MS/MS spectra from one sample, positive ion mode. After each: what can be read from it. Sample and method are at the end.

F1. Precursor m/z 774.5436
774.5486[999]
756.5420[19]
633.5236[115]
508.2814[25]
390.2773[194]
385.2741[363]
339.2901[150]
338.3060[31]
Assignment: Likely formula C45H76NO7P ([M+H]+, ion C45H77NO7P+). Class: Glycerophospholipids. (p = 0.96). Observed at 403 s.

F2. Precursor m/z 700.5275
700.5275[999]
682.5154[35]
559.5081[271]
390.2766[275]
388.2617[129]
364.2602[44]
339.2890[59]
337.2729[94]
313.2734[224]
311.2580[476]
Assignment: Likely formula C39H74NO7P ([M+H]+, ion C39H75NO7P+). Class: Glycerophospholipids. (p = 0.93). Observed at 402 s.

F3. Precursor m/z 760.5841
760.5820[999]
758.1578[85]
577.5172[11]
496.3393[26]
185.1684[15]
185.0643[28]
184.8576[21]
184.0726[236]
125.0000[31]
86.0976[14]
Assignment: Lipid: PC 34:1 (C42H82NO8P, [M+H]+). Observed at 400 s.

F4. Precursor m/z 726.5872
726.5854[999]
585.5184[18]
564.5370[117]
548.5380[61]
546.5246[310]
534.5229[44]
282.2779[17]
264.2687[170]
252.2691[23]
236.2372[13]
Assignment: Head-group and chain ions give hexosylceramide: HexCer 18:1;O2/18:1, C42H79NO8, [M+H]+. Double-bond positions are not determined. Observed at 397 s.

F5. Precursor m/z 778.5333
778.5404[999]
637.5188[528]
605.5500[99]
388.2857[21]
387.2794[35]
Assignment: Fragments are those of a phosphatidylethanolamine. Mass fits PE 39:6, C44H76NO8P, as [M+H]+. Only the total of carbons and double bonds is known. Observed at 398 s.

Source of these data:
Organism: Mus musculus
This injection: strain: C57BL/6; treatment: high-fat diet, diet reversed to control; material: sciatic nerve; time: 24 weeks of age
Dataset: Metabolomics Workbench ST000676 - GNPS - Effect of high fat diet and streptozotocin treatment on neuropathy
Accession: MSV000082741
